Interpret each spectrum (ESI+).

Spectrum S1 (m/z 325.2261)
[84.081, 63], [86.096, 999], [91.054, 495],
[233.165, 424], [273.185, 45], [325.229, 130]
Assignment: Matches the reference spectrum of Denatonium. Formula C21H29N2O, ion [M]+, structure [N+](CC)(CC)(CC(=O)Nc1c(C)cccc1C)Cc1ccccc1. Elutes at 4.6 min.
Peak formulas, by exact mass: 84.081 C5H10N+; 86.096 C5H12N+; 91.054 C7H7+ benzyl/tropylium; 233.165 C14H21N2O+; 325.229 C21H29N2O+ precursor

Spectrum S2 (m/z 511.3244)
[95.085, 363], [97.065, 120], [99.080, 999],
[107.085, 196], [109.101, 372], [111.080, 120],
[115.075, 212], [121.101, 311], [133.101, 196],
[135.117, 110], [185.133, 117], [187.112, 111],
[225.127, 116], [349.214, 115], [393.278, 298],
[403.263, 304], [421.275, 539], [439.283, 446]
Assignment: C28H47O8+; most likely C28H46O8 as [M+H]+. No structure assigned. (p = 0.91). Elutes at 4.5 min.
Peak formulas, by exact mass: 95.085 C7H11+; 97.065 C6H9O+; 99.080 C6H11O+; 107.085 C8H11+; 109.101 C8H13+; 111.080 C7H11O+; 115.075 C6H11O2+; 121.101 C9H13+; 133.101 C10H13+; 135.117 C10H15+; 185.133 C14H17+; 187.112 C13H15O+; 225.127 C16H17O+; 393.278 C27H37O2+; 421.275 C28H37O3+; 439.283 C28H39O4+

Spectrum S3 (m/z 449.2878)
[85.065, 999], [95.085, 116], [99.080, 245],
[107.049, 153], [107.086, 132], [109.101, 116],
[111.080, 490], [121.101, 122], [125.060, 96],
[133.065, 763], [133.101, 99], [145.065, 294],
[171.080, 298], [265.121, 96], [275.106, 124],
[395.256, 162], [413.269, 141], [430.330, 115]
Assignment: Tentative composition C26H41O6+. (p = 0.84). Elutes at 4.6 min.
Peak formulas, by exact mass: 85.065 C5H9O+; 95.085 C7H11+; 99.080 C6H11O+; 107.049 C7H7O+; 107.086 C8H11+; 109.101 C8H13+; 111.080 C7H11O+; 121.101 C9H13+; 125.060 C7H9O2+; 133.065 C9H9O+; 133.101 C10H13+; 145.065 C10H9O+; 171.080 C12H11O+; 413.269 C26H37O4+

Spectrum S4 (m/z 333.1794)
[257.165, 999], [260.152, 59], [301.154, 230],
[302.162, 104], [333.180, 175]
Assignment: C18H25N2O4+; most likely C18H24N2O4 as [M+H]+. No structure assigned. (p = 0.98). Elutes at 4.6 min.
Peak formulas, by exact mass: 257.165 C16H21N2O+; 301.154 C17H21N2O3+; 302.162 C17H22N2O3+•; 333.180 C18H25N2O4+ precursor

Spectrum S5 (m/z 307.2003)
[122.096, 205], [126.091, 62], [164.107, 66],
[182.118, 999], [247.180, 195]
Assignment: Tentative composition C17H27N2O3+. (p = 0.51). Elutes at 4.7 min.
Peak formulas, by exact mass: 122.096 C8H12N+; 126.091 C7H12NO+; 164.107 C10H14NO+; 182.118 C10H16NO2+; 247.180 C15H23N2O+

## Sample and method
Organism or sample type: Gorilla gorilla
Instrument: Q Exactive
Preparation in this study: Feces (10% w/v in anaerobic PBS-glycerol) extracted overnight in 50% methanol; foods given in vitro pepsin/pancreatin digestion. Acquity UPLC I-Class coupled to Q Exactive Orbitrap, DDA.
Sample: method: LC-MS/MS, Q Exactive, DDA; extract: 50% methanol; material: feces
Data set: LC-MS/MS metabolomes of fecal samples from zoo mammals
Tags: Feces
MassIVE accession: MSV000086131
